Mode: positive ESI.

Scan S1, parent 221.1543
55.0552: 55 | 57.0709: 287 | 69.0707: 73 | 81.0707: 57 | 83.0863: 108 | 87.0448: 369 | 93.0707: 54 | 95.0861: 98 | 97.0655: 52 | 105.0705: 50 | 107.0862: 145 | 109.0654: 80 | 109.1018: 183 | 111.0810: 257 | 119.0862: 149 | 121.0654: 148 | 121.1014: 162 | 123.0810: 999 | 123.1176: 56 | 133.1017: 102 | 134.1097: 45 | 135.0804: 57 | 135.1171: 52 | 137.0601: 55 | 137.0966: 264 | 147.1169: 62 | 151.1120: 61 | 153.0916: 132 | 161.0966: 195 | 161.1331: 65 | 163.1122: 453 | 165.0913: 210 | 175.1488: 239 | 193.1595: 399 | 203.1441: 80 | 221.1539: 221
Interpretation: Ion formula C14H21O2+; adduct and structure open. RT = 854 s.
Annotated peaks: 55.0552 C4H7+; 57.0709 C4H9+; 69.0707 C5H9+; 81.0707 C6H9+; 83.0863 C6H11+; 87.0448 C4H7O2+; 93.0707 C7H9+; 95.0861 C7H11+; 97.0655 C6H9O+; 105.0705 C8H9+; 107.0862 C8H11+; 109.0654 C7H9O+; 109.1018 C8H13+; 111.0810 C7H11O+; 119.0862 C9H11+; 121.0654 C8H9O+; 121.1014 C9H13+; 123.0810 C8H11O+; 123.1176 C9H15+; 133.1017 C10H13+; 135.0804 C9H11O+; 135.1171 C10H15+; 137.0601 C8H9O2+; 137.0966 C9H13O+; 147.1169 C11H15+; 151.1120 C10H15O+; 153.0916 C9H13O2+; 161.0966 C11H13O+; 161.1331 C12H17+; 163.1122 C11H15O+; 165.0913 C10H13O2+; 175.1488 C13H19+; 193.1595 C13H21O+; 203.1441 C14H19O+; 221.1539 precursor

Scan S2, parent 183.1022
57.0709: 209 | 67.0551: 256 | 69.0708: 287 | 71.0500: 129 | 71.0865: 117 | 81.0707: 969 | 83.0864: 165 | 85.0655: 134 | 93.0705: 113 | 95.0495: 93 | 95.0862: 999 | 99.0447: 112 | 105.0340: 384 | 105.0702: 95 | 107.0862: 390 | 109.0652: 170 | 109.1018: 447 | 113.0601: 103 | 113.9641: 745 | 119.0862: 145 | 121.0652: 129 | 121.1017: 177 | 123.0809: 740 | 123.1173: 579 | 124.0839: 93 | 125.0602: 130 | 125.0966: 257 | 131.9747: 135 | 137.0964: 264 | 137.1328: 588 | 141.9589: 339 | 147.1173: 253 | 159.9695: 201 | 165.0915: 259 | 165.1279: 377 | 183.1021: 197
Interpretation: C10H15O3+; most likely C10H14O3 as [M+H]+. No structure assigned. RT = 855 s.
Annotated peaks: 57.0709 C4H9+; 67.0551 C5H7+; 69.0708 C5H9+; 71.0500 C4H7O+; 71.0865 C5H11+; 81.0707 C6H9+; 83.0864 C6H11+; 85.0655 C5H9O+; 93.0705 C7H9+; 95.0495 C6H7O+; 95.0862 C7H11+; 99.0447 C5H7O2+; 105.0340 C7H5O+; 105.0702 C8H9+; 107.0862 C8H11+; 109.0652 C7H9O+; 109.1018 C8H13+; 113.0601 C6H9O2+; 119.0862 C9H11+; 121.0652 C8H9O+; 121.1017 C9H13+; 123.0809 C8H11O+; 125.0602 C7H9O2+; 125.0966 C8H13O+; 137.0964 C9H13O+; 165.0915 C10H13O2+; 183.1021 precursor

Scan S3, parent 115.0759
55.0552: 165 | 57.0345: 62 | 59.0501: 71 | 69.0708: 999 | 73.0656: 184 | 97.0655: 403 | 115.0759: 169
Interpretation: Ion formula C6H11O2+; adduct and structure open. Likely class: Lactones. RT = 856 s.
Annotated peaks: 55.0552 C4H7+; 57.0345 C3H5O+; 59.0501 C3H7O+; 69.0708 C5H9+; 73.0656 C4H9O+; 97.0655 C6H9O+; 115.0759 precursor

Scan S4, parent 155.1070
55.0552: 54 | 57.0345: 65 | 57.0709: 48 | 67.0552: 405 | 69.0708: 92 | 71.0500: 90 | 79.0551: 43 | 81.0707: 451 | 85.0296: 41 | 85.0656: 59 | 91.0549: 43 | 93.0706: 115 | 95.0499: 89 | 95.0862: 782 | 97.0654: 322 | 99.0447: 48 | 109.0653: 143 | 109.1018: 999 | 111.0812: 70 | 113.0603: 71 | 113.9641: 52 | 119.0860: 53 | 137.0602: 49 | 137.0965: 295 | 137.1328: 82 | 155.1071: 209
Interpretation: Ion formula C9H15O2+; adduct and structure open. RT = 856 s.
Annotated peaks: 55.0552 C4H7+; 57.0345 C3H5O+; 57.0709 C4H9+; 67.0552 C5H7+; 69.0708 C5H9+; 71.0500 C4H7O+; 79.0551 C6H7+; 81.0707 C6H9+; 85.0296 C4H5O2+; 85.0656 C5H9O+; 91.0549 C7H7+; 93.0706 C7H9+; 95.0499 C6H7O+; 95.0862 C7H11+; 97.0654 C6H9O+; 99.0447 C5H7O2+; 109.0653 C7H9O+; 109.1018 C8H13+; 111.0812 C7H11O+; 113.0603 C6H9O2+; 119.0860 C9H11+; 137.0965 C9H13O+; 155.1071 precursor

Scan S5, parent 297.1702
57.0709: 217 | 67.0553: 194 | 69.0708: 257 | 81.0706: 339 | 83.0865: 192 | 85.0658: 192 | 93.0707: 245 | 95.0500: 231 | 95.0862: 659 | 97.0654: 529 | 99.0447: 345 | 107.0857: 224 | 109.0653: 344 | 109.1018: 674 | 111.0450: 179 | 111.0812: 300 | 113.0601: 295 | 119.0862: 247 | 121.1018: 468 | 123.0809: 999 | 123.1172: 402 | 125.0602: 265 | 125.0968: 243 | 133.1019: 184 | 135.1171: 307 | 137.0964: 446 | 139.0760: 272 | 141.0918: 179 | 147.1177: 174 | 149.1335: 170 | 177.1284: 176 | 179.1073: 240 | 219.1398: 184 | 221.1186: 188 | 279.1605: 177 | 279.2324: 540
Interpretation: Ion formula C16H25O5+; adduct and structure open. RT = 857 s.
Annotated peaks: 57.0709 C4H9+; 67.0553 C5H7+; 69.0708 C5H9+; 81.0706 C6H9+; 83.0865 C6H11+; 85.0658 C5H9O+; 93.0707 C7H9+; 95.0500 C6H7O+; 95.0862 C7H11+; 97.0654 C6H9O+; 99.0447 C5H7O2+; 107.0857 C8H11+; 109.0653 C7H9O+; 109.1018 C8H13+; 111.0450 C6H7O2+; 111.0812 C7H11O+; 113.0601 C6H9O2+; 119.0862 C9H11+; 121.1018 C9H13+; 123.0809 C8H11O+; 123.1172 C9H15+; 125.0602 C7H9O2+; 125.0968 C8H13O+; 133.1019 C10H13+; 135.1171 C10H15+; 137.0964 C9H13O+; 139.0760 C8H11O2+; 141.0918 C8H13O2+; 147.1177 C11H15+; 149.1335 C11H17+; 177.1284 C12H17O+; 179.1073 C11H15O2+; 219.1398 C14H19O2+; 221.1186 C13H17O3+; 279.1605 C16H23O4+

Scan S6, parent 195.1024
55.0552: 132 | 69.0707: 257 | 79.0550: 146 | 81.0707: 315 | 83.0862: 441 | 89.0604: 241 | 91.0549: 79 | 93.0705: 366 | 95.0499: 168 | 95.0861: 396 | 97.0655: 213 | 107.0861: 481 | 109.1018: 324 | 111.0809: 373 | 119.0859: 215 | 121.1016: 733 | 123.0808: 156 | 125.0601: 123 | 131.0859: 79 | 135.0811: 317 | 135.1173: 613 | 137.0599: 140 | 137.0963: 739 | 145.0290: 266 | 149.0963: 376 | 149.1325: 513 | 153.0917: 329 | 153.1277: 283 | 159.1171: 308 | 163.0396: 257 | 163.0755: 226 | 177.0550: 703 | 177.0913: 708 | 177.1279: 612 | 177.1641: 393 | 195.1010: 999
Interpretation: Not annotated. RT = 857 s

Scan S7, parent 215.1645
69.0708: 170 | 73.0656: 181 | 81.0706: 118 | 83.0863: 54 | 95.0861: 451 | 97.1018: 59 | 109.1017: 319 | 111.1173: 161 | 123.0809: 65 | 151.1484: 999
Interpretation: C12H23O3+; most likely C12H22O3 as [M+H]+. No structure assigned. RT = 858 s.
Annotated peaks: 69.0708 C5H9+; 73.0656 C4H9O+; 81.0706 C6H9+; 83.0863 C6H11+; 95.0861 C7H11+; 97.1018 C7H13+; 109.1017 C8H13+; 111.1173 C8H15+; 151.1484 C11H19+

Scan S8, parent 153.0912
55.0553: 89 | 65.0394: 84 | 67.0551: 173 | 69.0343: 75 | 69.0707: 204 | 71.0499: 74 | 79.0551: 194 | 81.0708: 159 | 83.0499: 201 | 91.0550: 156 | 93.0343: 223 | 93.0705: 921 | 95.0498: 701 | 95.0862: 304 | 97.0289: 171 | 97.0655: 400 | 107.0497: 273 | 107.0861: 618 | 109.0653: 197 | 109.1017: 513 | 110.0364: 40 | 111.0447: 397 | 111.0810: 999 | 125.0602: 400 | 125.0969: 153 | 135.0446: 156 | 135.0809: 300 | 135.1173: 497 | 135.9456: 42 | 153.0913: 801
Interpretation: Ion formula C9H13O2+; adduct and structure open. RT = 858 s.
Annotated peaks: 55.0553 C4H7+; 65.0394 C5H5+; 67.0551 C5H7+; 69.0343 C4H5O+; 69.0707 C5H9+; 71.0499 C4H7O+; 79.0551 C6H7+; 81.0708 C6H9+; 83.0499 C5H7O+; 91.0550 C7H7+; 93.0343 C6H5O+; 93.0705 C7H9+; 95.0498 C6H7O+; 95.0862 C7H11+; 97.0289 C5H5O2+; 97.0655 C6H9O+; 107.0497 C7H7O+; 107.0861 C8H11+; 109.0653 C7H9O+; 109.1017 C8H13+; 111.0447 C6H7O2+; 111.0810 C7H11O+; 125.0602 C7H9O2+; 125.0969 C8H13O+; 135.0809 C9H11O+; 153.0913 precursor

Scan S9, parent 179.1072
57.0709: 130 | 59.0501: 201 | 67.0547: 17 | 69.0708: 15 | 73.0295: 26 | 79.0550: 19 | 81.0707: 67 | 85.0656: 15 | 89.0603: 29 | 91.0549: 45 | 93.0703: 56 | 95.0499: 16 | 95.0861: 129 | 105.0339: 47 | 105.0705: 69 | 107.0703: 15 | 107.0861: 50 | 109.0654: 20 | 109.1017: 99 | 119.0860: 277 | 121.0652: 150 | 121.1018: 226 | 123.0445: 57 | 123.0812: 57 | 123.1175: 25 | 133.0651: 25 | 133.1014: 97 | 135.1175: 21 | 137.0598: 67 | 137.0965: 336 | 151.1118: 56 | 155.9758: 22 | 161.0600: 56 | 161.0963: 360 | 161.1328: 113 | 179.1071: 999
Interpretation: Ion formula C11H15O2+; adduct and structure open. RT = 858 s.
Annotated peaks: 57.0709 C4H9+; 59.0501 C3H7O+; 67.0547 C5H7+; 69.0708 C5H9+; 73.0295 C3H5O2+; 79.0550 C6H7+; 81.0707 C6H9+; 85.0656 C5H9O+; 91.0549 C7H7+; 93.0703 C7H9+; 95.0499 C6H7O+; 95.0861 C7H11+; 105.0339 C7H5O+; 105.0705 C8H9+; 107.0861 C8H11+; 109.0654 C7H9O+; 109.1017 C8H13+; 119.0860 C9H11+; 121.0652 C8H9O+; 121.1018 C9H13+; 123.0445 C7H7O2+; 123.0812 C8H11O+; 123.1175 C9H15+; 133.0651 C9H9O+; 133.1014 C10H13+; 135.1175 C10H15+; 137.0598 C8H9O2+; 137.0965 C9H13O+; 151.1118 C10H15O+; 161.0963 C11H13O+; 179.1071 precursor

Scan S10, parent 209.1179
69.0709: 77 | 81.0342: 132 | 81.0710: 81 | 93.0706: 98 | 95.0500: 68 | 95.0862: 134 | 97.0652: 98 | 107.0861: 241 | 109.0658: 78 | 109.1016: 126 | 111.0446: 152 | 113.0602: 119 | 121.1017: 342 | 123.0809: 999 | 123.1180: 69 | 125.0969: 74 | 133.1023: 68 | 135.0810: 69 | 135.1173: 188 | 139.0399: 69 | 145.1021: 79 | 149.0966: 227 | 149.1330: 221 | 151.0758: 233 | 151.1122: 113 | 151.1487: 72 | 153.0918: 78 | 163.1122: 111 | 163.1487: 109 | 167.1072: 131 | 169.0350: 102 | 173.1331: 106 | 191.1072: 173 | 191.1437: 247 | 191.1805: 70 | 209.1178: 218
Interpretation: Ion formula C12H17O3+; adduct and structure open. RT = 859 s.
Annotated peaks: 69.0709 C5H9+; 81.0342 C5H5O+; 81.0710 C6H9+; 93.0706 C7H9+; 95.0500 C6H7O+; 95.0862 C7H11+; 97.0652 C6H9O+; 107.0861 C8H11+; 109.0658 C7H9O+; 109.1016 C8H13+; 111.0446 C6H7O2+; 113.0602 C6H9O2+; 121.1017 C9H13+; 123.0809 C8H11O+; 123.1180 C9H15+; 125.0969 C8H13O+; 133.1023 C10H13+; 135.0810 C9H11O+; 135.1173 C10H15+; 139.0399 C7H7O3+; 145.1021 C11H13+; 149.0966 C10H13O+; 151.0758 C9H11O2+; 151.1122 C10H15O+; 153.0918 C9H13O2+; 163.1122 C11H15O+; 167.1072 C10H15O2+; 191.1072 C12H15O2+; 209.1178 precursor

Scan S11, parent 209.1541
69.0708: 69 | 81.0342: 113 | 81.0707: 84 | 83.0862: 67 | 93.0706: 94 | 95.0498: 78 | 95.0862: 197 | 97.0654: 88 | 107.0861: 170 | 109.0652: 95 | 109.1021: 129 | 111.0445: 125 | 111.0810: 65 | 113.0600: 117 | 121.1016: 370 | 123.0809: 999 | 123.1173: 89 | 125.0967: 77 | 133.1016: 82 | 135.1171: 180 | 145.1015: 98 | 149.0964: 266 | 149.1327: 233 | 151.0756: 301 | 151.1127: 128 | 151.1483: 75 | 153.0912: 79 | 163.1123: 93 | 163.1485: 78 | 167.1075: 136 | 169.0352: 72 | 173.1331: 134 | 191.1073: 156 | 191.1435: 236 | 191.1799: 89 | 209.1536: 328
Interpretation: Ion formula C13H21O2+; adduct and structure open. RT = 859 s.
Annotated peaks: 69.0708 C5H9+; 81.0342 C5H5O+; 81.0707 C6H9+; 83.0862 C6H11+; 93.0706 C7H9+; 95.0498 C6H7O+; 95.0862 C7H11+; 97.0654 C6H9O+; 107.0861 C8H11+; 109.0652 C7H9O+; 109.1021 C8H13+; 111.0445 C6H7O2+; 111.0810 C7H11O+; 113.0600 C6H9O2+; 121.1016 C9H13+; 123.0809 C8H11O+; 123.1173 C9H15+; 125.0967 C8H13O+; 133.1016 C10H13+; 135.1171 C10H15+; 145.1015 C11H13+; 149.0964 C10H13O+; 149.1327 C11H17+; 151.0756 C9H11O2+; 151.1127 C10H15O+; 151.1483 C11H19+; 153.0912 C9H13O2+; 163.1123 C11H15O+; 163.1485 C12H19+; 167.1075 C10H15O2+; 173.1331 C13H17+; 191.1435 C13H19O+; 209.1536 precursor

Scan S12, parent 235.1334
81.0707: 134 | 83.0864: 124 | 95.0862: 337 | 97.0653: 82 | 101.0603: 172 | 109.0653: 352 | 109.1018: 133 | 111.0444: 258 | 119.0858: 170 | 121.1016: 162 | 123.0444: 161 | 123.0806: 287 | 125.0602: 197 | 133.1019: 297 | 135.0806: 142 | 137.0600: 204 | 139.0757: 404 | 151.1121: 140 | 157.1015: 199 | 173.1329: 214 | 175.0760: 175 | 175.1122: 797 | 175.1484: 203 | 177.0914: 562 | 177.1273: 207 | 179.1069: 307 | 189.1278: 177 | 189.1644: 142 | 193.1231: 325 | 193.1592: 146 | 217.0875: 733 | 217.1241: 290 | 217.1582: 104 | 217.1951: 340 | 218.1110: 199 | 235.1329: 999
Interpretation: Ion formula C14H19O3+; adduct and structure open. RT = 859 s.
Annotated peaks: 81.0707 C6H9+; 83.0864 C6H11+; 95.0862 C7H11+; 97.0653 C6H9O+; 101.0603 C5H9O2+; 109.0653 C7H9O+; 109.1018 C8H13+; 111.0444 C6H7O2+; 119.0858 C9H11+; 121.1016 C9H13+; 123.0444 C7H7O2+; 123.0806 C8H11O+; 125.0602 C7H9O2+; 133.1019 C10H13+; 135.0806 C9H11O+; 137.0600 C8H9O2+; 139.0757 C8H11O2+; 151.1121 C10H15O+; 157.1015 C12H13+; 173.1329 C13H17+; 175.0760 C11H11O2+; 175.1122 C12H15O+; 177.0914 C11H13O2+; 179.1069 C11H15O2+; 189.1278 C13H17O+; 193.1231 C12H17O2+; 217.1241 C14H17O2+; 235.1329 precursor

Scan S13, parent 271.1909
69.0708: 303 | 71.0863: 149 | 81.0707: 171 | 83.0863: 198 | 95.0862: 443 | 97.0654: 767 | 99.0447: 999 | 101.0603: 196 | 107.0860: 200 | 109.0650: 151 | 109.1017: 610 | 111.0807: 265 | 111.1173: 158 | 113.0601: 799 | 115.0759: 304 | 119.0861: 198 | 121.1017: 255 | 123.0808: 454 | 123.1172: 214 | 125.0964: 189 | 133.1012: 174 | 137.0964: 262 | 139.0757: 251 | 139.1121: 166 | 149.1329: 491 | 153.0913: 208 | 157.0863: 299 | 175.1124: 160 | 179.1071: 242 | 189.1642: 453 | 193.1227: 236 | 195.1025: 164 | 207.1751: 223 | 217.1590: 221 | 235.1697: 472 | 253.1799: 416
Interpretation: C15H27O4+; most likely C15H26O4 as [M+H]+. No structure assigned. RT = 860 s.
Annotated peaks: 69.0708 C5H9+; 71.0863 C5H11+; 81.0707 C6H9+; 83.0863 C6H11+; 95.0862 C7H11+; 97.0654 C6H9O+; 99.0447 C5H7O2+; 101.0603 C5H9O2+; 107.0860 C8H11+; 109.0650 C7H9O+; 109.1017 C8H13+; 111.0807 C7H11O+; 111.1173 C8H15+; 113.0601 C6H9O2+; 115.0759 C6H11O2+; 119.0861 C9H11+; 121.1017 C9H13+; 123.0808 C8H11O+; 123.1172 C9H15+; 125.0964 C8H13O+; 133.1012 C10H13+; 137.0964 C9H13O+; 139.0757 C8H11O2+; 139.1121 C9H15O+; 149.1329 C11H17+; 153.0913 C9H13O2+; 157.0863 C8H13O3+; 175.1124 C12H15O+; 189.1642 C14H21+; 193.1227 C12H17O2+; 207.1751 C14H23O+; 217.1590 C15H21O+; 235.1697 C15H23O2+

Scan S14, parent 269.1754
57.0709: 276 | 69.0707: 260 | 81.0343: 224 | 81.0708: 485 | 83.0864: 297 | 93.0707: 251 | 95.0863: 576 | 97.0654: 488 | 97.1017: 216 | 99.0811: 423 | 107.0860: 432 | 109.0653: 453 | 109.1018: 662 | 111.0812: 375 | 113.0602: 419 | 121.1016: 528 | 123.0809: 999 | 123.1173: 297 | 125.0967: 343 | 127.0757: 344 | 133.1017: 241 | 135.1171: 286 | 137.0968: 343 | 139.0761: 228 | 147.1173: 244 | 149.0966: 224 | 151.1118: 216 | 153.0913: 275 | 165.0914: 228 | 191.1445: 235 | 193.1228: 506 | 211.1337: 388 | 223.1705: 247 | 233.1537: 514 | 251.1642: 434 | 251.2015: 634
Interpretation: Ion formula C15H25O4+; adduct and structure open. RT = 861 s.
Annotated peaks: 57.0709 C4H9+; 69.0707 C5H9+; 81.0343 C5H5O+; 81.0708 C6H9+; 83.0864 C6H11+; 93.0707 C7H9+; 95.0863 C7H11+; 97.0654 C6H9O+; 97.1017 C7H13+; 99.0811 C6H11O+; 107.0860 C8H11+; 109.0653 C7H9O+; 109.1018 C8H13+; 111.0812 C7H11O+; 113.0602 C6H9O2+; 121.1016 C9H13+; 123.0809 C8H11O+; 123.1173 C9H15+; 125.0967 C8H13O+; 127.0757 C7H11O2+; 133.1017 C10H13+; 135.1171 C10H15+; 137.0968 C9H13O+; 139.0761 C8H11O2+; 147.1173 C11H15+; 149.0966 C10H13O+; 151.1118 C10H15O+; 153.0913 C9H13O2+; 165.0914 C10H13O2+; 191.1445 C13H19O+; 193.1228 C12H17O2+; 211.1337 C12H19O3+; 223.1705 C14H23O2+

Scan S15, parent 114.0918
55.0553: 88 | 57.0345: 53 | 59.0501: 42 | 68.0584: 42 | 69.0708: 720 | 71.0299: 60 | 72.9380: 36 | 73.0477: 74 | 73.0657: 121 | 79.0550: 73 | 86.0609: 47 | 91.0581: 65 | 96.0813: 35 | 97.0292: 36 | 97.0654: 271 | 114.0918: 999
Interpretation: Ion formula C6H12NO+; adduct and structure open. RT = 861 s.
Annotated peaks: 55.0553 C4H7+; 57.0345 C3H5O+; 59.0501 C3H7O+; 69.0708 C5H9+; 73.0657 C4H9O+; 79.0550 C6H7+; 86.0609 C4H8NO+; 96.0813 C6H10N+; 97.0654 C6H9O+; 114.0918 precursor

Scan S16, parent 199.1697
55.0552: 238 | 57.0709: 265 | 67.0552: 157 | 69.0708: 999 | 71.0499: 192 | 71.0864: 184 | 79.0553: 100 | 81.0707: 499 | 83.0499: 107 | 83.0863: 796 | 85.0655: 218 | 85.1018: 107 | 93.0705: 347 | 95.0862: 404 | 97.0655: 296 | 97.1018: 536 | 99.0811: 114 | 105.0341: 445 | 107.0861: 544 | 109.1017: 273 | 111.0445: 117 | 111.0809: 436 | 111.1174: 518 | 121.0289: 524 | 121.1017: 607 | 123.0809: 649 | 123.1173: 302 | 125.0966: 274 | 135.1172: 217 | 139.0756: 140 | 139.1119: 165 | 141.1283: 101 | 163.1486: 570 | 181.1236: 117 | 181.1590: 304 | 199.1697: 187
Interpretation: Ion formula C12H23O2+; adduct and structure open. RT = 862 s.
Annotated peaks: 55.0552 C4H7+; 57.0709 C4H9+; 67.0552 C5H7+; 69.0708 C5H9+; 71.0499 C4H7O+; 71.0864 C5H11+; 79.0553 C6H7+; 81.0707 C6H9+; 83.0499 C5H7O+; 83.0863 C6H11+; 85.0655 C5H9O+; 85.1018 C6H13+; 93.0705 C7H9+; 95.0862 C7H11+; 97.0655 C6H9O+; 97.1018 C7H13+; 99.0811 C6H11O+; 107.0861 C8H11+; 109.1017 C8H13+; 111.0809 C7H11O+; 111.1174 C8H15+; 121.1017 C9H13+; 123.1173 C9H15+; 125.0966 C8H13O+; 135.1172 C10H15+; 139.1119 C9H15O+; 141.1283 C9H17O+; 163.1486 C12H19+; 181.1590 C12H21O+; 199.1697 precursor

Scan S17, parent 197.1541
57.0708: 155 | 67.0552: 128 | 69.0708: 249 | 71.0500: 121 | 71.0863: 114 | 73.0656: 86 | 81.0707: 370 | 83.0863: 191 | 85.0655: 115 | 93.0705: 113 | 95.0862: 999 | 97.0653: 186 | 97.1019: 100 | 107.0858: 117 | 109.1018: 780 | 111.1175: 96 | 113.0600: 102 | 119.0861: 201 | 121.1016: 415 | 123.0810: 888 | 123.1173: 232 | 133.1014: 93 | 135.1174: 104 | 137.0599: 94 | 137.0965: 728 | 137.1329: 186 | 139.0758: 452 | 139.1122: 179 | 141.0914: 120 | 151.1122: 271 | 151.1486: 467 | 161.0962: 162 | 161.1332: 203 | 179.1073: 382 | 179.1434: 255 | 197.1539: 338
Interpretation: Ion formula C12H21O2+; adduct and structure open. RT = 862 s.
Annotated peaks: 57.0708 C4H9+; 67.0552 C5H7+; 69.0708 C5H9+; 71.0500 C4H7O+; 71.0863 C5H11+; 73.0656 C4H9O+; 81.0707 C6H9+; 83.0863 C6H11+; 85.0655 C5H9O+; 93.0705 C7H9+; 95.0862 C7H11+; 97.0653 C6H9O+; 97.1019 C7H13+; 107.0858 C8H11+; 109.1018 C8H13+; 111.1175 C8H15+; 113.0600 C6H9O2+; 119.0861 C9H11+; 121.1016 C9H13+; 123.0810 C8H11O+; 123.1173 C9H15+; 133.1014 C10H13+; 135.1174 C10H15+; 137.0965 C9H13O+; 137.1329 C10H17+; 139.0758 C8H11O2+; 139.1122 C9H15O+; 141.0914 C8H13O2+; 151.1122 C10H15O+; 151.1486 C11H19+; 161.1332 C12H17+; 179.1434 C12H19O+; 197.1539 precursor

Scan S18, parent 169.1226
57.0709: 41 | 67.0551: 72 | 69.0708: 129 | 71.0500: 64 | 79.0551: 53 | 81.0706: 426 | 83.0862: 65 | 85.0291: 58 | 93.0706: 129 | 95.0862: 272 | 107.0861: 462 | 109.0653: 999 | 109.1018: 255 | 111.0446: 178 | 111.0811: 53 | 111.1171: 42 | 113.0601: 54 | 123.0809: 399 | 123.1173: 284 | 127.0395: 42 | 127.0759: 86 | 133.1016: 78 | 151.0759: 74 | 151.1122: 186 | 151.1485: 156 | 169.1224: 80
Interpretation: Ion formula C10H17O2+; adduct and structure open. RT = 862 s.
Annotated peaks: 57.0709 C4H9+; 67.0551 C5H7+; 69.0708 C5H9+; 71.0500 C4H7O+; 79.0551 C6H7+; 81.0706 C6H9+; 83.0862 C6H11+; 85.0291 C4H5O2+; 93.0706 C7H9+; 95.0862 C7H11+; 107.0861 C8H11+; 109.0653 C7H9O+; 109.1018 C8H13+; 111.0446 C6H7O2+; 111.0811 C7H11O+; 111.1171 C8H15+; 113.0601 C6H9O2+; 123.0809 C8H11O+; 123.1173 C9H15+; 127.0759 C7H11O2+; 133.1016 C10H13+; 151.1122 C10H15O+; 169.1224 precursor

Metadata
Source given for the study: C57BL/6
Instrument: Q-Exactive
Study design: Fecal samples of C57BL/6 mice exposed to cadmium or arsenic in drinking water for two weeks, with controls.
Method: nanoLC Q-Exactive positive DDA
Study: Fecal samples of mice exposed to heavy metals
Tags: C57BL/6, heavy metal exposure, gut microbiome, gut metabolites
